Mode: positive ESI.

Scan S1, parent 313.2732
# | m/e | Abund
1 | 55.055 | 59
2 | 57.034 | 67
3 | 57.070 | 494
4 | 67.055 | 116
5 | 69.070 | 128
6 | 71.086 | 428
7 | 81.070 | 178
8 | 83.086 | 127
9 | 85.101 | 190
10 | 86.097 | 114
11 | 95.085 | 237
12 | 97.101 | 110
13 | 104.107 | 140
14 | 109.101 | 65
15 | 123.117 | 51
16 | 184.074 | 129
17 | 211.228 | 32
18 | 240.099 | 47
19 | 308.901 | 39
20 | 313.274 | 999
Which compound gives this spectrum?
Precursor ion composition C19H37O3+; no structure assigned. Retention 394 s.
Assigned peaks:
- 55.055 = C4H7+
- 57.034 = C3H5O+
- 57.070 = C4H9+
- 67.055 = C5H7+
- 69.070 = C5H9+
- 71.086 = C5H11+
- 81.070 = C6H9+
- 83.086 = C6H11+
- 85.101 = C6H13+
- 95.085 = C7H11+
- 97.101 = C7H13+
- 109.101 = C8H13+
- 123.117 = C9H15+
- 313.274 = C19H37O3+ (precursor)

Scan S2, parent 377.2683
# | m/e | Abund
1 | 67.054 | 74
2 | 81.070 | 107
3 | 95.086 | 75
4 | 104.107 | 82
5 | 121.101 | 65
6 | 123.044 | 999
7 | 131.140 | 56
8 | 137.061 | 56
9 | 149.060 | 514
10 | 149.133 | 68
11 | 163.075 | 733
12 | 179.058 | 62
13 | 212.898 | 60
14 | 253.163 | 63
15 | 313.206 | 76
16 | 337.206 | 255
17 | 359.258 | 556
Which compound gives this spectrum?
Composition C23H37O4+; not identified further. Confidence 0.99. Retention 394 s.
Assigned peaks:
- 67.054 = C5H7+
- 81.070 = C6H9+
- 95.086 = C7H11+
- 121.101 = C9H13+
- 123.044 = C7H7O2+
- 149.060 = C9H9O2+
- 149.133 = C11H17+
- 163.075 = C10H11O2+
- 359.258 = C23H35O3+ (loss of H2O)

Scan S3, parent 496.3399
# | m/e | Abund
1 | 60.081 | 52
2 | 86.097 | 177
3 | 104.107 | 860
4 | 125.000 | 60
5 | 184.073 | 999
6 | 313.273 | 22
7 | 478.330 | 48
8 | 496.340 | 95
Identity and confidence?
lysophosphatidylcholine; LPC 16:0; C24H50NO7P; [M+H]+. Branching and the place of the chain on the backbone are not determined. Retention 394 s.
Assigned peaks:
- 60.081 = C3H10N+
- 86.097 = C5H12N+
- 104.107 = C5H14NO+
- 125.000 = C2H6O4P+
- 184.073 = C5H15NO4P+
- 478.330 = C24H49NO6P+ (loss of H2O)
- 496.340 = C24H51NO7P+ (precursor)

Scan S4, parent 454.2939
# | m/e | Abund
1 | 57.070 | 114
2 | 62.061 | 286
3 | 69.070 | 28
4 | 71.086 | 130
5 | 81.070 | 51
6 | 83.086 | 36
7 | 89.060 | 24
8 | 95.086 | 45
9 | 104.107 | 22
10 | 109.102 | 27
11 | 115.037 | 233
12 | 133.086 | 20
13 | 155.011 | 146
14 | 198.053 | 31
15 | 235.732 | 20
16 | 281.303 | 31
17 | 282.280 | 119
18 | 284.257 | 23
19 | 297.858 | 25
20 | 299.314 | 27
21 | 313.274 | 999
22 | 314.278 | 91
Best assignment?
LPE 16:0, C21H44NO7P, [M+H]+; lysophosphatidylethanolamine by its class-specific fragments. Branching and the place of the chain on the backbone are not determined. Retention 394 s.
Assigned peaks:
- 57.070 = C4H9+
- 62.061 = C2H8NO+
- 71.086 = C5H11+
- 81.070 = C6H9+
- 95.086 = C7H11+
- 155.011 = C3H8O5P+
- 282.280 = C18H36NO+
- 313.274 = C19H37O3+

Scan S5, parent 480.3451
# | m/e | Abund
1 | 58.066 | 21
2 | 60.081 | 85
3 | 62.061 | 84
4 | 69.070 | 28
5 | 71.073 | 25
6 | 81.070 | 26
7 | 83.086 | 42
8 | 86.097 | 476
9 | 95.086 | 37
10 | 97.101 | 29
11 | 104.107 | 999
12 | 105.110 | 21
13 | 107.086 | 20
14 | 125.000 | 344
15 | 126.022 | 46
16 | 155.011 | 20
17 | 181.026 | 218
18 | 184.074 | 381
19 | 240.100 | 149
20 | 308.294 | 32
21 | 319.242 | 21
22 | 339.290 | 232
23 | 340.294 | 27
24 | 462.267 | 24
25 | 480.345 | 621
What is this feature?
Ion C24H51NO6P+, likely [M+H]+ of C24H50NO6P; structure open. Class: Glycerophospholipids. Confidence 0.92. Retention 395 s.
Assigned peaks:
- 60.081 = C3H10N+
- 62.061 = C2H8NO+
- 83.086 = C6H11+
- 86.097 = C5H12N+
- 104.107 = C5H14NO+
- 125.000 = C2H6O4P+
- 181.026 = C5H10O5P+
- 184.074 = C5H15NO4P+
- 240.100 = C8H19NO5P+
- 339.290 = C21H39O3+
- 480.345 = C24H51NO6P+ (precursor)

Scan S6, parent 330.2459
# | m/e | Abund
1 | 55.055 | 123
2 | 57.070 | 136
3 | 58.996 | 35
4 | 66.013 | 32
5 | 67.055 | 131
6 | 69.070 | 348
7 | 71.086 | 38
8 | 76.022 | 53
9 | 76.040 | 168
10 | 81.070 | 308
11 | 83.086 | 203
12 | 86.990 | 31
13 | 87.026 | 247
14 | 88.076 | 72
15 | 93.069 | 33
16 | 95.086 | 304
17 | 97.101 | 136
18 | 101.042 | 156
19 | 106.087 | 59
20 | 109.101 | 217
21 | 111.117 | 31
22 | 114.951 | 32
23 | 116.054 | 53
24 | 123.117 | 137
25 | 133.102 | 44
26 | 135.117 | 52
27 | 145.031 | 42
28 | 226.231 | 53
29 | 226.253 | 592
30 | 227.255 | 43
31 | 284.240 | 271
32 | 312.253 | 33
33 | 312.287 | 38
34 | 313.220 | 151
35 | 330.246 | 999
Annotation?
Ion C18H36NO2S+, likely [M+H]+ of C18H35NO2S; structure open. Class: Carboxylic acids and derivatives. Confidence 0.95. Retention 397 s.
Ranked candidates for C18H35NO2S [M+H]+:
- CCCCCCCCCCCCCCC1NC(C(=O)O)CS1 (in silico) 21%
- other 79%
Assigned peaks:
- 55.055 = C4H7+
- 57.070 = C4H9+
- 58.996 = C2H3S+
- 67.055 = C5H7+
- 69.070 = C5H9+
- 71.086 = C5H11+
- 76.022 = C2H6NS+
- 76.040 = C2H6NO2+
- 81.070 = C6H9+
- 83.086 = C6H11+
- 86.990 = C3H3OS+
- 87.026 = C4H7S+
- 88.076 = C4H10NO+
- 93.069 = C7H9+
- 95.086 = C7H11+
- 97.101 = C7H13+
- 101.042 = C5H9S+
- 106.087 = C4H12NO2+
- 109.101 = C8H13+
- 111.117 = C8H15+
- 116.054 = C5H10NS+
- 123.117 = C9H15+
- 133.102 = C10H13+
- 135.117 = C10H15+
- 145.031 = C6H9O2S+
- 226.253 = C15H32N+
- 284.240 = C17H34NS+ (loss of CH2O2)
- 313.220 = C18H33O2S+ (loss of NH3)
- 330.246 = C18H36NO2S+ (precursor)

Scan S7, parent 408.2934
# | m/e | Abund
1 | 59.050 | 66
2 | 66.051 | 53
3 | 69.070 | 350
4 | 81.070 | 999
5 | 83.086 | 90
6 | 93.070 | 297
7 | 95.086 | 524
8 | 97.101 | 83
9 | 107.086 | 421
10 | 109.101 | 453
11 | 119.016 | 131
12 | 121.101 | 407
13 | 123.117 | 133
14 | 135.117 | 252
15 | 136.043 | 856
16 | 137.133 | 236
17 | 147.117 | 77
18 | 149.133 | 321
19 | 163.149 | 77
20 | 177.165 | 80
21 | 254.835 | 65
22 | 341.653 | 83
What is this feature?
Ion C24H42NO2S+, likely [M+H]+ of C24H41NO2S; structure open. Class: Prenol lipids. Confidence 0.98. Retention 398 s.
Ranked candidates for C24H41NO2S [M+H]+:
- COC(=O)C(N)CSCC=C(C)CCC=C(C)CCC=C(C)CCC=C(C)C 37%
- COC(=O)C(CS)NCC=C(C)CCC=C(C)CCC=C(C)CCC=C(C)C 4%
- COC(=O)C(N)CSC(C=C(C)CCC=C(C)C)CC=C(C)CCC=C(C)C 3%
- other 56%
Assigned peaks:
- 59.050 = C3H7O+
- 69.070 = C5H9+
- 81.070 = C6H9+
- 83.086 = C6H11+
- 93.070 = C7H9+
- 95.086 = C7H11+
- 97.101 = C7H13+
- 107.086 = C8H11+
- 109.101 = C8H13+
- 119.016 = C4H7O2S+
- 121.101 = C9H13+
- 123.117 = C9H15+
- 135.117 = C10H15+
- 136.043 = C4H10NO2S+
- 137.133 = C10H17+
- 147.117 = C11H15+
- 149.133 = C11H17+
- 177.165 = C13H21+

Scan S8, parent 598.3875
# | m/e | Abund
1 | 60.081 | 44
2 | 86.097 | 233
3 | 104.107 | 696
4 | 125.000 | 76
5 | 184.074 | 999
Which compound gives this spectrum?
Lipid: LPC 24:5 (C32H56NO7P, [M+H]+). The chain is known only by its carbons and double bonds. Retention 398 s.
Assigned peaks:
- 60.081 = C3H10N+
- 86.097 = C5H12N+
- 104.107 = C5H14NO+
- 125.000 = C2H6O4P+
- 184.074 = C5H15NO4P+

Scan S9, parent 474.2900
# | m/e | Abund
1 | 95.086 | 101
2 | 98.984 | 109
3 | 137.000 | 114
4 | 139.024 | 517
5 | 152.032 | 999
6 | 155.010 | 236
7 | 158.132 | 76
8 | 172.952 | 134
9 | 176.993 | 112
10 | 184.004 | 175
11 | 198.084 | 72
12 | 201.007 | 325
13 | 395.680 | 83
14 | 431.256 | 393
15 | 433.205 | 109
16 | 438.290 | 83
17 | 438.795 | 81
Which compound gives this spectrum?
Unassigned. Retention 399 s.

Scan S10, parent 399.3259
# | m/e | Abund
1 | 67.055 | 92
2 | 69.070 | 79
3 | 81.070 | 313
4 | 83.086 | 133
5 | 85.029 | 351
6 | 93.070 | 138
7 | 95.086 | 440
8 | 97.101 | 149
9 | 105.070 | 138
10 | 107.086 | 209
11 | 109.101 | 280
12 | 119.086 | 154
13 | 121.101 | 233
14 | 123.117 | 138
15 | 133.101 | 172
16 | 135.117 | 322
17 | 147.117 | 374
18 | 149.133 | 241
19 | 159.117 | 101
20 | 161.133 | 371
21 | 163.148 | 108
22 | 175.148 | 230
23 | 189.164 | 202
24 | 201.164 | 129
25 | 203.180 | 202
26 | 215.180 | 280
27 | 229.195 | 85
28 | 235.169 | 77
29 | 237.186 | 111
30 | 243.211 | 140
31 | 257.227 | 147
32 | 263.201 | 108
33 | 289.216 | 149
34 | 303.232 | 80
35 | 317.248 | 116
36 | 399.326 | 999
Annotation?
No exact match. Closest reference: ChenoDeoxyCholic acid, CC(CCC(=O)O)C1CCC2C3C(O)CC4CC(O)CCC4(C)C3CCC12C ([M+H-2H2O]+ 357.2788), shifted by +42.0470 (+C3H6). Ion formula C27H43O2+. The formula is firmer than the structure. Retention 399 s.
Assigned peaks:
- 67.055 = C5H7+
- 81.070 = C6H9+
- 83.086 = C6H11+
- 93.070 = C7H9+
- 95.086 = C7H11+
- 97.101 = C7H13+
- 105.070 = C8H9+
- 107.086 = C8H11+
- 109.101 = C8H13+
- 119.086 = C9H11+
- 121.101 = C9H13+
- 123.117 = C9H15+
- 133.101 = C10H13+
- 135.117 = C10H15+
- 147.117 = C11H15+
- 149.133 = C11H17+
- 159.117 = C12H15+
- 161.133 = C12H17+
- 163.148 = C12H19+
- 175.148 = C13H19+
- 189.164 = C14H21+
- 201.164 = C15H21+
- 203.180 = C15H23+
- 215.180 = C16H23+
- 229.195 = C17H25+
- 235.169 = C15H23O2+
- 237.186 = C15H25O2+
- 243.211 = C18H27+
- 257.227 = C19H29+
- 263.201 = C17H27O2+
- 289.216 = C19H29O2+
- 303.232 = C20H31O2+ (loss of C7H12)
- 317.248 = C21H33O2+ (loss of C6H10)
- 399.326 = C27H43O2+ (precursor)

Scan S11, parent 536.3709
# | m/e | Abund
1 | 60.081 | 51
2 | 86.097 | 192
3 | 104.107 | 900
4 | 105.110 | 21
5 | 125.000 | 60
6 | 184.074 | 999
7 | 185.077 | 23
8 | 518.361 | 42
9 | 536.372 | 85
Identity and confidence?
lysophosphatidylcholine; LPC 19:1; C27H54NO7P; [M+H]+. The chain is known only by its carbons and double bonds. Retention 399 s.
Assigned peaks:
- 60.081 = C3H10N+
- 86.097 = C5H12N+
- 104.107 = C5H14NO+
- 125.000 = C2H6O4P+
- 184.074 = C5H15NO4P+
- 518.361 = C27H53NO6P+ (loss of H2O)
- 536.372 = C27H55NO7P+ (precursor)

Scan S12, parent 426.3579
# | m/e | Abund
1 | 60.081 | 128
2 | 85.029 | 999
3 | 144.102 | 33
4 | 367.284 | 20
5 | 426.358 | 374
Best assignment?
Composition C25H48NO4+; not identified further. Class: Fatty Acyls. Confidence 1.00. Retention 400 s.
Assigned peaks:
- 60.081 = C3H10N+
- 85.029 = C4H5O2+
- 426.358 = C25H48NO4+ (precursor)

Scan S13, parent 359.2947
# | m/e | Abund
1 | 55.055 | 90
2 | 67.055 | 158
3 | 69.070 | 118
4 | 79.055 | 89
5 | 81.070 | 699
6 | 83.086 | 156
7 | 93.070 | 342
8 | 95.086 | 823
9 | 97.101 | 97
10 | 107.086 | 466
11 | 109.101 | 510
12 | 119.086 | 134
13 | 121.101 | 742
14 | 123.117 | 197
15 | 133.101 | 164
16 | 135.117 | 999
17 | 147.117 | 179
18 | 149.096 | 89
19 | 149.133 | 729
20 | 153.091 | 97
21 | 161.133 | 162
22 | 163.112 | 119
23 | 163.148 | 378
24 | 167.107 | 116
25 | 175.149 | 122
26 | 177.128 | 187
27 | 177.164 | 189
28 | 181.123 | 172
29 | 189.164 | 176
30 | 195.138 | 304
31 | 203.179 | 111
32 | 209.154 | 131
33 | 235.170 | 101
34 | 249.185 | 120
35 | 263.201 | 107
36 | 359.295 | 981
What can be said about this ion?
Neutral formula C24H40O3 ([M+H-H2O]+); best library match Lithocholic acid, SMILES CC(CCC(=O)O)C1CCC2C3CCC4CC(O)CCC4(C)C3CCC12C. Isomers are not excluded. Compound class: Lipids and lipid-like molecules > Steroids and steroid derivatives. Retention 400 s.
Assigned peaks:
- 55.055 = C4H7+
- 67.055 = C5H7+
- 69.070 = C5H9+
- 79.055 = C6H7+
- 81.070 = C6H9+
- 83.086 = C6H11+
- 93.070 = C7H9+
- 95.086 = C7H11+
- 97.101 = C7H13+
- 107.086 = C8H11+
- 109.101 = C8H13+
- 119.086 = C9H11+
- 121.101 = C9H13+
- 123.117 = C9H15+
- 133.101 = C10H13+
- 135.117 = C10H15+
- 147.117 = C11H15+
- 149.096 = C10H13O+
- 149.133 = C11H17+
- 153.091 = C9H13O2+
- 161.133 = C12H17+
- 163.112 = C11H15O+
- 163.148 = C12H19+
- 167.107 = C10H15O2+
- 175.149 = C13H19+
- 177.128 = C12H17O+
- 177.164 = C13H21+
- 181.123 = C11H17O2+
- 189.164 = C14H21+
- 195.138 = C12H19O2+
- 203.179 = C15H23+
- 209.154 = C13H21O2+
- 235.170 = C15H23O2+
- 249.185 = C16H25O2+
- 263.201 = C17H27O2+ (loss of C7H12)
- 359.295 = C24H39O2+ (precursor)

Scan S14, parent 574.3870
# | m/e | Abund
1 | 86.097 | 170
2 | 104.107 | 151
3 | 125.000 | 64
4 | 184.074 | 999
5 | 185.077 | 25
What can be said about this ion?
LPC 22:3, C30H56NO7P, [M+H]+; lysophosphatidylcholine by its class-specific fragments. Retention 401 s.
Assigned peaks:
- 86.097 = C5H12N+
- 104.107 = C5H14NO+
- 125.000 = C2H6O4P+
- 184.074 = C5H15NO4P+

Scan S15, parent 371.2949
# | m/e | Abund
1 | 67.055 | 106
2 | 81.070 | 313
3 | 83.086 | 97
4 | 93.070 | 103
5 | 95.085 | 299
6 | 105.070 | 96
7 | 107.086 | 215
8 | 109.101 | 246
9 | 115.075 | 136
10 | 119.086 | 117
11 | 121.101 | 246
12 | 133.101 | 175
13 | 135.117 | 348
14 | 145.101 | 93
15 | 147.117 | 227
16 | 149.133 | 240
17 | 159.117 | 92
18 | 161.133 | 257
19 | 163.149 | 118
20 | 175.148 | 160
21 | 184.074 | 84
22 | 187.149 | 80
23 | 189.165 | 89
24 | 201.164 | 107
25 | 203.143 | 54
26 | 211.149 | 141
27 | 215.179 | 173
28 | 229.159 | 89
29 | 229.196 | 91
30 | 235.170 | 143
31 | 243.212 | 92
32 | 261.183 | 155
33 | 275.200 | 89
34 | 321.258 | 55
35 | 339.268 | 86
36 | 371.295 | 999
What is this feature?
Composition C25H39O2+; not identified further. Class: Steroids and steroid derivatives. Confidence 1.00. Retention 401 s.
Assigned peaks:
- 67.055 = C5H7+
- 81.070 = C6H9+
- 83.086 = C6H11+
- 93.070 = C7H9+
- 95.085 = C7H11+
- 105.070 = C8H9+
- 107.086 = C8H11+
- 109.101 = C8H13+
- 115.075 = C6H11O2+
- 119.086 = C9H11+
- 121.101 = C9H13+
- 133.101 = C10H13+
- 135.117 = C10H15+
- 145.101 = C11H13+
- 147.117 = C11H15+
- 149.133 = C11H17+
- 159.117 = C12H15+
- 161.133 = C12H17+
- 163.149 = C12H19+
- 175.148 = C13H19+
- 187.149 = C14H19+
- 189.165 = C14H21+
- 201.164 = C15H21+
- 203.143 = C14H19O+
- 211.149 = C16H19+
- 215.179 = C16H23+
- 229.159 = C16H21O+
- 229.196 = C17H25+
- 235.170 = C15H23O2+
- 243.212 = C18H27+
- 275.200 = C18H27O2+ (loss of C7H12)
- 321.258 = C24H33+ (loss of CH6O2)
- 339.268 = C24H35O+ (loss of CH4O)
- 371.295 = C25H39O2+ (precursor)

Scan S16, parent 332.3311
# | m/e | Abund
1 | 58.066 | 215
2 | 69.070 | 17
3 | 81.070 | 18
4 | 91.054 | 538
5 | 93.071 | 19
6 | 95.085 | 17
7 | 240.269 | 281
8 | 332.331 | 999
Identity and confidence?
Composition C23H42N+; not identified further. Class: Benzene and substituted derivatives. Confidence 1.00. Retention 402 s.
Assigned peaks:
- 58.066 = C3H8N+
- 91.054 = C7H7+
- 240.269 = C16H34N+ (loss of C7H8)
- 332.331 = C23H42N+ (precursor)

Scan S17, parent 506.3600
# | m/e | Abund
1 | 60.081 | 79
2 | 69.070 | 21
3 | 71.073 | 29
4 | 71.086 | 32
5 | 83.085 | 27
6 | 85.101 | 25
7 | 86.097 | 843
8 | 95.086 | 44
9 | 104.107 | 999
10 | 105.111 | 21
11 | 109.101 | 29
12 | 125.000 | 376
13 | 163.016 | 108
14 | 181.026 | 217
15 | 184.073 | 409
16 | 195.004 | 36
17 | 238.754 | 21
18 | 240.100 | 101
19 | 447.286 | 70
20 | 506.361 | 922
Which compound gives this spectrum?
Composition C26H53NO6P+; not identified further. Class: Glycerophospholipids. Confidence 1.00. Retention 403 s.
Assigned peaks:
- 60.081 = C3H10N+
- 86.097 = C5H12N+
- 95.086 = C7H11+
- 104.107 = C5H14NO+
- 125.000 = C2H6O4P+
- 163.016 = C5H8O4P+
- 181.026 = C5H10O5P+
- 184.073 = C5H15NO4P+
- 240.100 = C8H19NO5P+
- 447.286 = C23H44O6P+ (loss of C3H9N)
- 506.361 = C26H53NO6P+ (precursor)

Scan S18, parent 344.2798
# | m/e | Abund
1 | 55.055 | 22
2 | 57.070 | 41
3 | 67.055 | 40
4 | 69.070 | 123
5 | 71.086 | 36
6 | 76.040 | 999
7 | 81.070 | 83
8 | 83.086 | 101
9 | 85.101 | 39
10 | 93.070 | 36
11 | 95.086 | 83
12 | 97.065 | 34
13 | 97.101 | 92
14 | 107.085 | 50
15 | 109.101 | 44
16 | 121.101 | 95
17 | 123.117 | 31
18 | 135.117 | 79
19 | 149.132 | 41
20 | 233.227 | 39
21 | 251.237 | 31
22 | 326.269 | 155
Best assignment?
Composition C19H38NO4+; not identified further. Class: Carboxylic acids and derivatives. Confidence 1.00. Retention 405 s.
Assigned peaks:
- 57.070 = C4H9+
- 69.070 = C5H9+
- 76.040 = C2H6NO2+
- 81.070 = C6H9+
- 83.086 = C6H11+
- 95.086 = C7H11+
- 97.101 = C7H13+
- 107.085 = C8H11+
- 109.101 = C8H13+
- 121.101 = C9H13+
- 135.117 = C10H15+
- 149.132 = C11H17+
- 326.269 = C19H36NO3+ (loss of H2O)

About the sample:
Sample origin: Mus musculus
Acquired on: Q Exactive
Sample: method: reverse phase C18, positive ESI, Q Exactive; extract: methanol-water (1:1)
Project: ABX 3D Mouse Plates 1-16
